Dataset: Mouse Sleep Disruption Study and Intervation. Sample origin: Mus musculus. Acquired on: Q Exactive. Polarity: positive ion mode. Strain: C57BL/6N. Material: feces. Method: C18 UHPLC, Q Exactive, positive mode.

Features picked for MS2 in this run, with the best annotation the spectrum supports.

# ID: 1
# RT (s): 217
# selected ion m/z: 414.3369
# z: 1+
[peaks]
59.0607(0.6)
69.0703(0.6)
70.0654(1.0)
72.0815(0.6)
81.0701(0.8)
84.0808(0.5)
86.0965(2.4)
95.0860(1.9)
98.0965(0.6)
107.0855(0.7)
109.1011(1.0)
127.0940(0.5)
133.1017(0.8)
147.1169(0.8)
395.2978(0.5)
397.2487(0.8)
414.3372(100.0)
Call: The ion is C27H44NO2+. (p = 0.98)

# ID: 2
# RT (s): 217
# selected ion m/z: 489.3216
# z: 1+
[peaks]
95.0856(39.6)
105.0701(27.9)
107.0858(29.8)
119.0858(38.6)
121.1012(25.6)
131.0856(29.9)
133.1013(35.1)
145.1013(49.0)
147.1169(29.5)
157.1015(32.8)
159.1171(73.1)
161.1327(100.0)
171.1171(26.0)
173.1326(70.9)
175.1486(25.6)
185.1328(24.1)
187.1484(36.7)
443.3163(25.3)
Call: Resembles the [M+H-H2O]+ spectrum of Arjungenin (CC1(C)CCC2(C(=O)O)CCC3(C)C(=CCC4C5(C)CC(O)C(O)C(C)(CO)C5CCC43C)C2C1O, m/z 487.3418); the precursor differs by +O -CH2. (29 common, 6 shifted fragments) Ion formula C29H45O6+. Treat the relationship as a lead only.

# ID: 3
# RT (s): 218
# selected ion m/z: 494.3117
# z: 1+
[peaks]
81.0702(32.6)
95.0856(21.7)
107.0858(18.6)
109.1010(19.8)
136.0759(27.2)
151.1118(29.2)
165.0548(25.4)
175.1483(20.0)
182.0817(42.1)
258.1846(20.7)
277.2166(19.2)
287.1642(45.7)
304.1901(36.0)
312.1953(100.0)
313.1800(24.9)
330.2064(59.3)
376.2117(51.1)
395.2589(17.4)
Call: Ion C27H44NO7+, likely [M+H]+ of C27H43NO7; structure open. (p = 0.72)

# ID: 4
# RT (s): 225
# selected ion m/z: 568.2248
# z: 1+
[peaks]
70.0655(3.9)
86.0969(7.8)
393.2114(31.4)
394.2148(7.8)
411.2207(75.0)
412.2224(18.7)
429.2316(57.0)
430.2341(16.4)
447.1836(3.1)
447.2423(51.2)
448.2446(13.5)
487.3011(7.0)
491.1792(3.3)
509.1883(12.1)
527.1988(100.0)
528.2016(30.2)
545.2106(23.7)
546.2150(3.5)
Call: No confident match or formula.

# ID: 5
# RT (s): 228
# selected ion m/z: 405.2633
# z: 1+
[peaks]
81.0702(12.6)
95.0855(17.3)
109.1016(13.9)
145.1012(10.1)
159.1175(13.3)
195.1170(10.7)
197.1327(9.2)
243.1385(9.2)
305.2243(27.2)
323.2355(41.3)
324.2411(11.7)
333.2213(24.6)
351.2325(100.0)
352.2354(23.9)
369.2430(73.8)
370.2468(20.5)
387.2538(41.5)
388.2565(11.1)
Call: Tentative: 3a-7,12-diketo-cholanic-acid (C24H36O5, [M+H]+), CC(CCC(=O)O)C1CCC2C3C(=O)CC4CC(O)CCC4(C)C3CC(=O)C12C, or a close isomer.

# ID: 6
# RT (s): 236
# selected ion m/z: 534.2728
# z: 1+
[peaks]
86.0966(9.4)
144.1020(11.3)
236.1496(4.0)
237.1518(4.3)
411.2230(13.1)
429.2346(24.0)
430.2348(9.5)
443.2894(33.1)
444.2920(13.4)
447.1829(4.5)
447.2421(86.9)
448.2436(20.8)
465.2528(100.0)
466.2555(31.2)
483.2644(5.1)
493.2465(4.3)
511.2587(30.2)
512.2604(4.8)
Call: Unknown.

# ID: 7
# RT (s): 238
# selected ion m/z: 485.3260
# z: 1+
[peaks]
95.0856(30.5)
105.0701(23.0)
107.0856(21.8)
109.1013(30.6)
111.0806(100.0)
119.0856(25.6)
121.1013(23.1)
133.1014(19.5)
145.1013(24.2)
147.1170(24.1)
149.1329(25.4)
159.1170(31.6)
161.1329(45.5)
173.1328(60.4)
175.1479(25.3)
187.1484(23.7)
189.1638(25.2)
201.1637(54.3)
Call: The ion is C30H45O5+. Class: Prenol lipids. (p = 1.00)

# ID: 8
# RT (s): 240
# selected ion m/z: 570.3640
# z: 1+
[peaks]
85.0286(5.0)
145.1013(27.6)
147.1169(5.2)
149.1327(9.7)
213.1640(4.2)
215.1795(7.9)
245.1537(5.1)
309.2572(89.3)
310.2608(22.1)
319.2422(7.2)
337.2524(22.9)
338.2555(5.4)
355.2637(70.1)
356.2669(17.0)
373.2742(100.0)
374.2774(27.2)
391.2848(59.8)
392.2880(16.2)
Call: Ion C30H52NO9+, likely [M+NH4]+ of C30H48O9; structure open. Class: Steroids and steroid derivatives. (p = 0.98)

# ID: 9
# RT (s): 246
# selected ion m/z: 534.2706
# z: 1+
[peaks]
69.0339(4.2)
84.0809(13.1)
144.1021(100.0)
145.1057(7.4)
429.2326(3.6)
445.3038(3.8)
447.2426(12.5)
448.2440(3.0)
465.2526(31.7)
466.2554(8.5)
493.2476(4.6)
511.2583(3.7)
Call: Unassigned.

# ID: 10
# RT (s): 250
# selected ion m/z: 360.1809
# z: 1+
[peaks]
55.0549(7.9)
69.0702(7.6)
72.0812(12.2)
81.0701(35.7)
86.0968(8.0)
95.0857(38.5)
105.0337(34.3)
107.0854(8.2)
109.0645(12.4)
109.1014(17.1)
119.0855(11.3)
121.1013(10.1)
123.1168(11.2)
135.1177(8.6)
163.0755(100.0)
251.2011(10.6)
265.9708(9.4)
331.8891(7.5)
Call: Ion C20H26NO5+, likely [M+NH4]+ of C20H22O5; structure open. (p = 0.94).
Structure candidates for C20H22O5 [M+NH4]+, most likely first: Di(propylene glycol) dibenzoate, CC(COCC(C)OC(=O)c1ccccc1)OC(=O)c1ccccc1 0.30; 2-(2-benzoyloxypropoxy)propyl benzoate, CC(COC(=O)c1ccccc1)OCC(C)OC(=O)c1ccccc1 0.15; 2-(1-benzoyloxypropan-2-yloxy)propyl benzoate, CC(COC(=O)c1ccccc1)OC(C)COC(=O)c1ccccc1 0.06; 3-(3-benzoyloxypropoxy)propyl benzoate, O=C(OCCCOCCCOC(=O)c1ccccc1)c1ccccc1 0.05; something else 0.44

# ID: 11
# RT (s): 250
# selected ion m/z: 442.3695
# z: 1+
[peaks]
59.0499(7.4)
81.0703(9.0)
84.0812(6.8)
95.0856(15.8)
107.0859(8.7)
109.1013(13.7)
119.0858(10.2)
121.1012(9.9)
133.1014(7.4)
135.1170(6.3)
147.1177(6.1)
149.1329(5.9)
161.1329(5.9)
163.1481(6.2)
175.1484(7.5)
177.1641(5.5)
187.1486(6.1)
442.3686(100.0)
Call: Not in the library, but it fragments like 22-Hydoxy-2-hopen-1-one (CC(C)(O)C1CCC2(C)C1CCC1(C)C2CCC2C3(C)C(=O)C=CC(C)(C)C3CCC21C) offset by +0.9952 = +N -CH. 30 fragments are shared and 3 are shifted. Ion C29H48NO2+, neutral C29H47NO2. The formula is firmer than the structure.

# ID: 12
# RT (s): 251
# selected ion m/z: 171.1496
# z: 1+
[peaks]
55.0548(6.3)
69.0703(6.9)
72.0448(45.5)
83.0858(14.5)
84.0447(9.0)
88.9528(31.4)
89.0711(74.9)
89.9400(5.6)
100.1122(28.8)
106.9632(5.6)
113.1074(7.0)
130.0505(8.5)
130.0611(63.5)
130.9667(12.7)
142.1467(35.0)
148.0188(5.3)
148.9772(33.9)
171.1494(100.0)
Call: Ion C9H19N2O+, likely [M+H]+ of C9H18N2O; structure open. (p = 0.91)
